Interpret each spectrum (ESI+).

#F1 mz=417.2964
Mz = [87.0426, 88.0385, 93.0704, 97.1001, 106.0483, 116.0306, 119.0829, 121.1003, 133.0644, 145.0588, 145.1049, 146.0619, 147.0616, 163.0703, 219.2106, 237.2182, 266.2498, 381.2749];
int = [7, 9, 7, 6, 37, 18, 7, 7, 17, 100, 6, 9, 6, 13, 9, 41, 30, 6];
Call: Likely formula C21H40N2O6 ([M+H]+, ion C21H41N2O6+). tR 6.2 min.
Ranked candidates for C21H40N2O6 [M+H]+: CCCCCCCCCCCCCC(O)CC(=O)NCC(=O)NC(CO)C(=O)O (in silico), p=0.18 | CC(C)CCCCCCCCCCC(O)CC(=O)NCC(=O)NC(CO)C(=O)O (in silico), p=0.04 | none of these, p=0.78
Fragment ions: m/z 237.2182 C16H29O+ | m/z 163.0703 C5H11N2O4+ | m/z 145.0588 C5H9N2O3+ | m/z 133.0644 C9H9O+ | m/z 121.1003 C9H13+ | m/z 106.0483 C3H8NO3+ | m/z 97.1001 C7H13+ | m/z 88.0385 C3H6NO2+ | m/z 87.0426 C4H7O2+

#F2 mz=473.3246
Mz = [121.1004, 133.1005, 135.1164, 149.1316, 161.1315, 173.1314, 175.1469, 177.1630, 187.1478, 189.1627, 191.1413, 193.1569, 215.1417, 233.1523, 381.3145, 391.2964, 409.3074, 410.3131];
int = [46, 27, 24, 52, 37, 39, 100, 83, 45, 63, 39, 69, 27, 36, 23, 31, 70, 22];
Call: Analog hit: a known compound | C=C(C)C1CCC2(C(=O)O)CCC3(C)C(CCC4C5(C)CCC(=O)C(C)(C)C5C(O)CC43C)C12 | [M+H]+ | delta +1.9793 | +O -CH2. 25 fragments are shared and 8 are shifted. Ion C29H45O5+, neutral C29H44O5. Treat the relationship as a lead only. tR 6.3 min.
Fragment ions: m/z 409.3074 C28H41O2+ (loss of CH2O2 + H2O) | m/z 391.2964 C28H39O+ (loss of CH6O4) | m/z 233.1523 C15H21O2+ | m/z 215.1417 C15H19O+ | m/z 193.1569 C13H21O+ | m/z 191.1413 C13H19O+ | m/z 189.1627 C14H21+ | m/z 187.1478 C14H19+ | m/z 177.1630 C13H21+ | m/z 175.1469 C13H19+ | m/z 173.1314 C13H17+ | m/z 161.1315 C12H17+ | m/z 149.1316 C11H17+ | m/z 135.1164 C10H15+ | m/z 133.1005 C10H13+ | m/z 121.1004 C9H13+

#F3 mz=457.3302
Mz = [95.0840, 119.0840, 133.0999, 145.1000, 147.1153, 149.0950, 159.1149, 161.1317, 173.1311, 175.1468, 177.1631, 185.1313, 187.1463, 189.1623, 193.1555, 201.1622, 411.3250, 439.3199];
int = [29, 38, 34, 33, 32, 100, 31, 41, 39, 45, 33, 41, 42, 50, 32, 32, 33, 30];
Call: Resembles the [M+H]+ spectrum of Betulonic acid (C=C(C)C1CCC2(C(=O)O)CCC3(C)C(CCC4C5(C)CCC(=O)C(C)(C)C5CCC43C)C12, m/z 455.3520); the precursor differs by +O -CH2. (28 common, 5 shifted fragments) Formula C29H44O4, [M+H]+. The scaffold is a hypothesis. tR 6.3 min.
Fragment ions: m/z 439.3199 C29H43O3+ (loss of H2O) | m/z 411.3250 C28H43O2+ (loss of CH2O2) | m/z 201.1622 C15H21+ | m/z 193.1555 C13H21O+ | m/z 189.1623 C14H21+ | m/z 187.1463 C14H19+ | m/z 185.1313 C14H17+ | m/z 177.1631 C13H21+ | m/z 175.1468 C13H19+ | m/z 173.1311 C13H17+ | m/z 161.1317 C12H17+ | m/z 159.1149 C12H15+ | m/z 149.0950 C10H13O+ | m/z 147.1153 C11H15+ | m/z 145.1000 C11H13+ | m/z 133.0999 C10H13+ | m/z 119.0840 C9H11+ | m/z 95.0840 C7H11+

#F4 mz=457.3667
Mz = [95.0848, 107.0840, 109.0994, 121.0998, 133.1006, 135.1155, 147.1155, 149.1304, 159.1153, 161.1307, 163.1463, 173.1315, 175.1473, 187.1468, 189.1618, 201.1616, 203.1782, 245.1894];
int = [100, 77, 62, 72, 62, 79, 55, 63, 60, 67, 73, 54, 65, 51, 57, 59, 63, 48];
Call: The ion is C30H49O3+. tR 6.4 min.
Ranked candidates: Betulinic Acid, C=C(C)C1CCC2(C(=O)O)CCC3(C)C(CCC4C5(C)CCC(O)C(C)(C)C5CCC43C)C12 as [M+H]+, p=0.10 | Soyasapogenol A, CC1(C)CC2C3=CCC4C5(C)CCC(O)C(C)(CO)C5CCC4(C)C3(C)CCC2(C)C(O)C1O as [M+H-H2O]+, p=0.03 | none of these, p=0.87
Fragment ions: m/z 245.1894 C17H25O+ | m/z 203.1782 C15H23+ | m/z 201.1616 C15H21+ | m/z 189.1618 C14H21+ | m/z 187.1468 C14H19+ | m/z 175.1473 C13H19+ | m/z 173.1315 C13H17+ | m/z 163.1463 C12H19+ | m/z 161.1307 C12H17+ | m/z 159.1153 C12H15+ | m/z 149.1304 C11H17+ | m/z 147.1155 C11H15+ | m/z 135.1155 C10H15+ | m/z 133.1006 C10H13+ | m/z 121.0998 C9H13+ | m/z 109.0994 C8H13+ | m/z 107.0840 C8H11+ | m/z 95.0848 C7H11+

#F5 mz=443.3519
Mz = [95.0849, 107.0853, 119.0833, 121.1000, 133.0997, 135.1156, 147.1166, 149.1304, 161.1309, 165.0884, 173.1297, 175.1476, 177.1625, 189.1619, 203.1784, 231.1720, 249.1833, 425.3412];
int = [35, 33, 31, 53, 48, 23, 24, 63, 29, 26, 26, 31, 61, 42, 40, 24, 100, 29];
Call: Likely formula C29H46O3 ([M+H]+, ion C29H47O3+). tR 6.5 min.
Fragment ions: m/z 249.1833 C16H25O2+ | m/z 231.1720 C16H23O+ | m/z 203.1784 C15H23+ | m/z 189.1619 C14H21+ | m/z 177.1625 C13H21+ | m/z 175.1476 C13H19+ | m/z 173.1297 C13H17+ | m/z 165.0884 C10H13O2+ | m/z 161.1309 C12H17+ | m/z 149.1304 C11H17+ | m/z 147.1166 C11H15+ | m/z 135.1156 C10H15+ | m/z 133.0997 C10H13+ | m/z 121.1000 C9H13+ | m/z 119.0833 C9H11+ | m/z 107.0853 C8H11+ | m/z 95.0849 C7H11+

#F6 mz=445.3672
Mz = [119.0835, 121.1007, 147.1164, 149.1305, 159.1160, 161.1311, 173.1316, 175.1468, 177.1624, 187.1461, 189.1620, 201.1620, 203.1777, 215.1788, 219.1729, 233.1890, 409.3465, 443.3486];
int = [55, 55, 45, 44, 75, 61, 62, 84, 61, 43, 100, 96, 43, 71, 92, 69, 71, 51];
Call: Likely formula C29H48O3 ([M+H]+, ion C29H49O3+). tR 6.6 min.
Fragment ions: m/z 233.1890 C16H25O+ | m/z 219.1729 C15H23O+ | m/z 215.1788 C16H23+ | m/z 203.1777 C15H23+ | m/z 201.1620 C15H21+ | m/z 189.1620 C14H21+ | m/z 187.1461 C14H19+ | m/z 177.1624 C13H21+ | m/z 175.1468 C13H19+ | m/z 173.1316 C13H17+ | m/z 161.1311 C12H17+ | m/z 159.1160 C12H15+ | m/z 149.1305 C11H17+ | m/z 147.1164 C11H15+ | m/z 121.1007 C9H13+ | m/z 119.0835 C9H11+

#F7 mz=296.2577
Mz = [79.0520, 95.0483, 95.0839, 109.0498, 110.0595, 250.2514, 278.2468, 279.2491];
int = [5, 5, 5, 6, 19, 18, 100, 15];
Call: Likely formula C18H33NO2 ([M+H]+, ion C18H34NO2+). tR 6.8 min.
Fragment ions: m/z 278.2468 C18H32NO+ (loss of H2O) | m/z 250.2514 C17H32N+ (loss of CH2O2) | m/z 110.0595 C6H8NO+ | m/z 95.0839 C7H11+ | m/z 95.0483 C6H7O+

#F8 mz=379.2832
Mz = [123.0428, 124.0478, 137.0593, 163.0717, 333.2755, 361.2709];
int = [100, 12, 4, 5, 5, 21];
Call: The ion is C23H39O4+. tR 7.0 min.
Fragment ions: m/z 361.2709 C23H37O3+ (loss of H2O) | m/z 333.2755 C22H37O2+ (loss of CH2O2) | m/z 137.0593 C8H9O2+ | m/z 123.0428 C7H7O2+

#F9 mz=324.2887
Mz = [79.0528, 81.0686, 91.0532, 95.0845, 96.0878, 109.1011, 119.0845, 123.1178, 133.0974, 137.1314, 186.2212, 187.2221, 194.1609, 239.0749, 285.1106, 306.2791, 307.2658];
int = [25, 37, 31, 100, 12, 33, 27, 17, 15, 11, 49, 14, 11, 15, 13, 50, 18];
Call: The ion is C20H38NO2+. tR 7.1 min.
Fragment ions: m/z 186.2212 C12H28N+ | m/z 137.1314 C10H17+ | m/z 119.0845 C9H11+ | m/z 109.1011 C8H13+ | m/z 95.0845 C7H11+ | m/z 91.0532 C7H7+ | m/z 81.0686 C6H9+ | m/z 79.0528 C6H7+

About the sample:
Sample origin: Mus musculus
Mass spectrometer: maXis
This injection: time: day 15; health: healthy; material: feces; sex: female; method: C18 reverse phase, positive ESI, Bruker maXis Impact; extract: 50% methanol; treatment: Salmonella infection
Title: SEED - Mouse Fecal Samples
Repository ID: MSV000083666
